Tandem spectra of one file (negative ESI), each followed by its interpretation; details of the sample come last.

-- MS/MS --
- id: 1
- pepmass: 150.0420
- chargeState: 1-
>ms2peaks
66.009 (I=47)
78.009 (I=4) [C3N3- (C2H4N2O lost)]
107.036 (I=8) [C4H3N4- (HNCO lost)]
108.020 (I=7) [C4H2N3O- (CH2N2 lost)]
126.031 (I=19)
133.015 (I=100)
150.042 (I=24) [C5H4N5O- precursor]
Call: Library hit: guanine; C5H5N5O; [M-H]-; Nc1nc2nc[nH]c2c(=O)[nH]1. Belongs to Organoheterocyclic compounds / Imidazopyrimidines. Retention 3.7 min. Energy setting: 35.

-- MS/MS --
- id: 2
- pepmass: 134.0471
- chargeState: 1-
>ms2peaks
66.097 (I=15)
92.025 (I=24) [C4H2N3- (CH2N2 lost)]
107.036 (I=48) [C4H3N4- (HCN lost)]
110.901 (I=18)
134.047 (I=100) [C5H4N5- precursor]
Call: C5H4N5-; most likely C5H5N5 as [M-H]-. No structure assigned. (p = 0.99). Retention 3.9 min. Energy setting: 35.
Candidates for C5H5N5 [M-H]-, with the chance of each: Adenine, Nc1nc[nH]c2ncnc1-2 0.48; something else 0.52

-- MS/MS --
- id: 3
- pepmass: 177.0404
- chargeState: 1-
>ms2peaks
57.034 (I=7) [C3H5O-]
59.013 (I=14) [C2H3O2-]
75.008 (I=12) [C2H3O3-]
87.008 (I=100) [C3H3O3- (C3H6O3 lost)]
105.019 (I=68) [C3H5O4- (C3H4O2 lost)]
129.019 (I=6) [C5H5O4- (CH4O2 lost)]
Call: The ion is C6H9O6-. (p = 1.00). Retention 3.0 min. Energy setting: 35.

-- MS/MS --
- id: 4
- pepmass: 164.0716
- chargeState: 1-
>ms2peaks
69.051 (I=14)
72.009 (I=34) [C2H2NO2- (C7H8 lost)]
91.068 (I=15)
93.009 (I=13)
147.045 (I=100) [C9H7O2- (NH3 lost)]
164.071 (I=41) [C9H10NO2- precursor]
Call: C9H10NO2-; most likely C9H11NO2 as [M-H]-. No structure assigned. (p = 0.98). Retention 3.9 min. Energy setting: 35.
Candidates for C9H11NO2 [M-H]-, with the chance of each: Phenylalanine, NC(Cc1ccccc1)C(=O)O 0.26; something else 0.74

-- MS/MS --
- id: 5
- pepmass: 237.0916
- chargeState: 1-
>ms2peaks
50.979 (I=4)
79.957 (I=88)
87.008 (I=4) [C3H3O3-]
106.980 (I=4) [C2H3O3S-]
237.091 (I=100) [C8H17N2O4S- precursor]
Call: 4-(2-Hydroxyethyl)-1-piperazineethanesulfonic acid, O=S(=O)(O)CCN1CCN(CCO)CC1; C8H18N2O4S, [M-H]-. No standard was run. (p = 0.93). Retention 3.1 min. Energy setting: 35.
Candidates for C8H18N2O4S [M-H]-, with the chance of each: 4-(2-Hydroxyethyl)-1-piperazineethanesulfonic acid, O=S(=O)(O)CCN1CCN(CCO)CC1 0.93; something else 0.07

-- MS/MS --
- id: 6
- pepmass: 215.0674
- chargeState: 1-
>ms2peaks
80.890 (I=9)
82.029 (I=67) [C4H4NO-]
85.040 (I=24) [C3H5N2O-]
124.866 (I=9)
128.035 (I=16) [C5H6NO3- (C3H5NO2 lost)]
141.067 (I=100) [C6H9N2O2- (C2H2O3 lost)]
153.067 (I=63) [C7H9N2O2- (CH2O3 lost)]
185.056 (I=79) [C7H9N2O4- (CH2O lost)]
Call: The ion is C8H11N2O5-. Likely class: Carboxylic acids and derivatives. (p = 1.00). Retention 3.1 min. Energy setting: 35.

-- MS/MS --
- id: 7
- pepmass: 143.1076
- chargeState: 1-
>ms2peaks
59.014 (I=100) [C2H3O2- (C6H12 lost)]
143.107 (I=41) [C8H15O2- precursor]
Call: The ion is C8H15O2-. (p = 0.99). Retention 3.4 min. Energy setting: 35.

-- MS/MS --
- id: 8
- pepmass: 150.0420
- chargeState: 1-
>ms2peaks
66.009 (I=51)
107.036 (I=8) [C4H3N4- (HNCO lost)]
108.020 (I=8) [C4H2N3O- (CH2N2 lost)]
126.030 (I=20)
133.015 (I=100)
150.042 (I=26) [C5H4N5O- precursor]
Call: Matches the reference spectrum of guanine. Formula C5H5N5O, ion [M-H]-, structure Nc1nc2nc[nH]c2c(=O)[nH]1. Retention 3.9 min. Energy setting: 35.

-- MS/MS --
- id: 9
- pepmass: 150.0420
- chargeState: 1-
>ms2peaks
66.009 (I=47)
78.009 (I=5) [C3N3- (C2H4N2O lost)]
90.009 (I=4) [C4N3- (CH4N2O lost)]
107.036 (I=9) [C4H3N4- (HNCO lost)]
108.020 (I=14) [C4H2N3O- (CH2N2 lost)]
126.031 (I=16)
133.015 (I=100)
150.042 (I=30) [C5H4N5O- precursor]
Call: Neutral formula C5H5N5O ([M-H]-); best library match guanine, SMILES [nH]1c(N)nc2nc[nH]c2c1=O. Retention 3.5 min. Energy setting: 35.

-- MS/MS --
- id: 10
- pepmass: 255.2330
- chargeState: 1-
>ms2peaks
53.027 (I=1)
59.013 (I=18) [C2H3O2-]
122.003 (I=1)
133.165 (I=1)
173.802 (I=1)
219.845 (I=5)
232.889 (I=1)
248.262 (I=1)
255.233 (I=100) [C16H31O2- precursor]
Call: The ion is C16H31O2-. (p = 0.94). Retention 3.2 min. Energy setting: 35.

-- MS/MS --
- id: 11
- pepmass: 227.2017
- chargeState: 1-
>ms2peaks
57.984 (I=3)
59.014 (I=18) [C2H3O2-]
112.903 (I=3)
150.821 (I=4)
165.847 (I=3)
178.848 (I=3)
227.201 (I=100) [C14H27O2- precursor]
Call: The ion is C14H27O2-. (p = 0.99). Retention 3.2 min. Energy setting: 35.
Candidates for C14H28O2 [M-H]-, with the chance of each: Dodecyl acetate, CCCCCCCCCCCCOC(C)=O 0.13; something else 0.87

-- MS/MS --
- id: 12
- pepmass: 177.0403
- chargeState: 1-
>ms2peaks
59.013 (I=40) [C2H3O2-]
73.029 (I=44) [C3H5O2-]
77.024 (I=26) [C2H5O3-]
87.008 (I=100) [C3H3O3- (C3H6O3 lost)]
105.019 (I=33) [C3H5O4- (C3H4O2 lost)]
161.842 (I=21)
168.031 (I=24)
Call: The ion is C6H9O6-. (p = 0.99). Retention 3.2 min. Energy setting: 35.

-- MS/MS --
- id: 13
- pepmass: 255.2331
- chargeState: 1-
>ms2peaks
59.014 (I=19) [C2H3O2-]
92.966 (I=1)
114.983 (I=1)
205.152 (I=1)
205.246 (I=1)
219.845 (I=14)
240.178 (I=1)
255.233 (I=100) [C16H31O2- precursor]
Call: The ion is C16H31O2-. (p = 0.91). Retention 3.8 min. Energy setting: 35.

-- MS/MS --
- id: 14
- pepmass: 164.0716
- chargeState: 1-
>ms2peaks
62.933 (I=16)
72.009 (I=38) [C2H2NO2- (C7H8 lost)]
85.967 (I=17)
87.886 (I=15)
147.044 (I=100) [C9H7O2- (NH3 lost)]
Call: C9H10NO2-; most likely C9H11NO2 as [M-H]-. No structure assigned. (p = 0.97). Retention 3.8 min. Energy setting: 35.
Candidates for C9H11NO2 [M-H]-, with the chance of each: Phenylalanine, NC(Cc1ccccc1)C(=O)O 0.32; something else 0.68

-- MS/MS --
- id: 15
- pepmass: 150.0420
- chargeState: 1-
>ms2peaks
66.009 (I=44)
107.036 (I=9) [C4H3N4- (HNCO lost)]
108.020 (I=7) [C4H2N3O- (CH2N2 lost)]
126.030 (I=24)
133.015 (I=100)
150.042 (I=28) [C5H4N5O- precursor]
Call: C5H5N5O, seen as [M-H]-. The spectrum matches guanine, Nc1nc2nc[nH]c2c(=O)[nH]1 (MSI level 2). Class: Organoheterocyclic compounds > Imidazopyrimidines. Retention 4.0 min. Energy setting: 35.

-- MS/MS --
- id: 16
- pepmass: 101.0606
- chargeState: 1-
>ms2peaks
57.007 (I=11)
57.034 (I=25) [C3H5O- (C2H4O lost)]
59.014 (I=100) [C2H3O2- (C3H6 lost)]
84.081 (I=11)
89.003 (I=13)
93.098 (I=15)
101.060 (I=23) [C5H9O2- precursor]
Call: The ion is C5H9O2-. (p = 0.96). Retention 3.3 min. Energy setting: 35.

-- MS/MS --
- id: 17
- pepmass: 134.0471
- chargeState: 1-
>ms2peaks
65.014 (I=17) [C3HN2- (C2H3N3 lost)]
107.036 (I=28) [C4H3N4- (HCN lost)]
114.998 (I=13)
134.047 (I=100) [C5H4N5- precursor]
Call: C5H4N5-; most likely C5H5N5 as [M-H]-. No structure assigned. (p = 0.92). Retention 3.1 min. Energy setting: 35.
Candidates for C5H5N5 [M-H]-, with the chance of each: Adenine, Nc1nc[nH]c2ncnc1-2 0.32; 1H-Pyrazolo[3,4-d]pyrimidin-4-amine, Nc1ncnc2[nH]ncc12 0.05; something else 0.63

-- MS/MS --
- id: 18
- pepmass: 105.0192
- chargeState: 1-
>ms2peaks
59.013 (I=100) [C2H3O2- (CH2O2 lost)]
72.993 (I=5) [C2HO3- (CH4O lost)]
75.008 (I=26) [C2H3O3- (CH2O lost)]
105.019 (I=34) [C3H5O4- precursor]
Call: The ion is C3H5O4-. (p = 1.00). Retention 3.0 min. Energy setting: 35.

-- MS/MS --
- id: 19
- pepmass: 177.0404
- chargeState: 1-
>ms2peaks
59.013 (I=21) [C2H3O2-]
64.037 (I=7)
68.936 (I=6)
73.029 (I=6) [C3H5O2-]
75.875 (I=7)
75.889 (I=6)
78.110 (I=7)
87.008 (I=100) [C3H3O3- (C3H6O3 lost)]
99.865 (I=7)
105.019 (I=38) [C3H5O4- (C3H4O2 lost)]
149.096 (I=12)
Call: The ion is C6H9O6-. (p = 1.00). Retention 3.1 min. Energy setting: 35.

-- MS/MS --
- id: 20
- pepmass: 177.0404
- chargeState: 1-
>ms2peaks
59.013 (I=12) [C2H3O2-]
75.008 (I=12) [C2H3O3-]
85.029 (I=6) [C4H5O2- (C2H4O4 lost)]
87.008 (I=100) [C3H3O3- (C3H6O3 lost)]
105.019 (I=56) [C3H5O4- (C3H4O2 lost)]
129.019 (I=6) [C5H5O4- (CH4O2 lost)]
137.841 (I=5)
149.097 (I=6)
Call: The ion is C6H9O6-. (p = 1.00). Retention 3.0 min. Energy setting: 35.

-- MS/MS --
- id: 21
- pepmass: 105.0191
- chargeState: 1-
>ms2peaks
59.014 (I=100) [C2H3O2- (CH2O2 lost)]
75.008 (I=14) [C2H3O3- (CH2O lost)]
105.019 (I=17) [C3H5O4- precursor]
Call: The ion is C3H5O4-. (p = 0.94). Retention 3.1 min. Energy setting: 35.

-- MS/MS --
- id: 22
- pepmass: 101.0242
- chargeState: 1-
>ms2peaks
50.007 (I=7)
57.034 (I=13) [C3H5O- (CO2 lost)]
59.014 (I=100) [C2H3O2- (C2H2O lost)]
60.017 (I=10)
92.934 (I=6)
Call: The ion is C4H5O3-. (p = 0.97). Retention 3.7 min. Energy setting: 35.

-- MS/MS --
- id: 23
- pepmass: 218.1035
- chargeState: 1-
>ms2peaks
58.909 (I=8)
59.013 (I=14) [C2H3O2- acetate or sugar cross-ring ion]
64.035 (I=8)
71.013 (I=15) [C3H3O2-]
71.050 (I=28) [C4H7O- (piece *C(C)(C)CO)]
88.040 (I=100) [C3H6NO2-]
99.045 (I=8) [C5H7O2-]
146.082 (I=68) [C6H12NO3- (piece *NC(=O)C(O)C(C)(C)CO)]
218.103 (I=11) [C9H16NO5- precursor]
Call: Level 2: pantothenic acid | C9H17NO5 | [M-H]- | C(=O)(O)CCNC(=O)C(O)C(C)(C)CO. Retention 2.9 min. Energy setting: 35.

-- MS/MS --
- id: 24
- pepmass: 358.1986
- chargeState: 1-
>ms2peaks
59.013 (I=21) [C2H3O2-]
61.988 (I=22)
108.901 (I=29)
110.899 (I=22)
128.035 (I=28) [C5H6NO3-]
130.087 (I=60) [C6H12NO2-]
135.921 (I=28)
150.041 (I=33) [C4H8NO5-]
185.165 (I=45) [C10H21N2O-]
190.887 (I=17)
209.092 (I=61) [C10H13N2O3-]
229.155 (I=47) [C11H21N2O3-]
263.268 (I=24)
358.199 (I=100) [C16H28N3O6- precursor]
Call: The ion is C16H28N3O6-. (p = 0.99). Retention 3.6 min. Energy setting: 35.

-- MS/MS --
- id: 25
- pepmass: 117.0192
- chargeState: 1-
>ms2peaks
73.029 (I=100) [C3H5O2- (CO2 lost)]
99.008 (I=6) [C4H3O3- (H2O lost)]
99.926 (I=8)
117.019 (I=11) [C4H5O4- precursor]
Call: The ion is C4H5O4-. (p = 1.00). Retention 3.9 min. Energy setting: 35.

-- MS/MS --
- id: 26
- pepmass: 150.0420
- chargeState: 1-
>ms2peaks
66.009 (I=51)
78.009 (I=5) [C3N3- (C2H4N2O lost)]
107.036 (I=9) [C4H3N4- (HNCO lost)]
108.020 (I=7) [C4H2N3O- (CH2N2 lost)]
126.030 (I=21)
133.015 (I=100)
150.042 (I=26) [C5H4N5O- precursor]
Call: C5H5N5O, seen as [M-H]-. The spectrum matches guanine, Nc1nc2nc[nH]c2c(=O)[nH]1 (MSI level 2). Retention 3.8 min. Energy setting: 35.

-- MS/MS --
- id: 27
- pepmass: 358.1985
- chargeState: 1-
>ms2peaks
59.013 (I=22) [C2H3O2-]
108.901 (I=44)
110.899 (I=25)
128.035 (I=34) [C5H6NO3-]
130.087 (I=58) [C6H12NO2-]
135.921 (I=19)
150.041 (I=16)
185.165 (I=29) [C10H21N2O-]
194.010 (I=16)
209.093 (I=58) [C10H13N2O3-]
229.155 (I=53) [C11H21N2O3-]
231.115 (I=17)
340.188 (I=25) [C16H26N3O5- (H2O lost)]
358.197 (I=100) [C16H28N3O6- precursor]
Call: C16H28N3O6-; most likely C16H29N3O6 as [M-H]-. No structure assigned. (p = 0.95). Retention 3.7 min. Energy setting: 35.
Candidates for C16H29N3O6 [M-H]-, with the chance of each: Glu-Val-Leu, CC(C)CC(NC(=O)C(NC(=O)C(N)CCC(=O)O)C(C)C)C(=O)O 0.07; Glu-Val-Ile, CCC(C)C(NC(=O)C(NC(=O)C(N)CCC(=O)O)C(C)C)C(=O)O 0.06; something else 0.87

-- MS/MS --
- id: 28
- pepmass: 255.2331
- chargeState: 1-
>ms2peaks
59.014 (I=17) [C2H3O2-]
59.917 (I=1)
139.062 (I=1)
219.845 (I=14)
255.233 (I=100) [C16H31O2- precursor]
Call: The ion is C16H31O2-. (p = 0.91). Retention 3.9 min. Energy setting: 35.
Candidates for C16H32O2 [M-H]-, with the chance of each: Tetradecyl acetate, CCCCCCCCCCCCCCOC(C)=O 0.09; tetradecan-2-yl acetate, CCCCCCCCCCCCC(C)OC(C)=O 0.04; something else 0.87

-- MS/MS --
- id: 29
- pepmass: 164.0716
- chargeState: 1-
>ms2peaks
72.009 (I=24) [C2H2NO2- (C7H8 lost)]
77.064 (I=14)
125.103 (I=14)
129.060 (I=13)
147.045 (I=100) [C9H7O2- (NH3 lost)]
164.071 (I=39) [C9H10NO2- precursor]
Call: C9H10NO2-; most likely C9H11NO2 as [M-H]-. No structure assigned. (p = 0.97). Retention 4.0 min. Energy setting: 35.
Candidates for C9H11NO2 [M-H]-, with the chance of each: Phenylalanine, NC(Cc1ccccc1)C(=O)O 0.26; something else 0.74

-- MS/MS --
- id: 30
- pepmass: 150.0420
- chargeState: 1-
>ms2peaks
66.009 (I=54)
78.009 (I=5) [C3N3- (C2H4N2O lost)]
107.036 (I=8) [C4H3N4- (HNCO lost)]
108.020 (I=8) [C4H2N3O- (CH2N2 lost)]
126.031 (I=21)
133.015 (I=100)
150.042 (I=26) [C5H4N5O- precursor]
Call: Putatively guanine (C5H5N5O, [M-H]-): Nc1nc2nc[nH]c2c(=O)[nH]1. Retention 3.6 min. Energy setting: 35.

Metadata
Sample origin: Vibrio cholerae
MS platform: Thermo Fusion Orbitrap
Sample: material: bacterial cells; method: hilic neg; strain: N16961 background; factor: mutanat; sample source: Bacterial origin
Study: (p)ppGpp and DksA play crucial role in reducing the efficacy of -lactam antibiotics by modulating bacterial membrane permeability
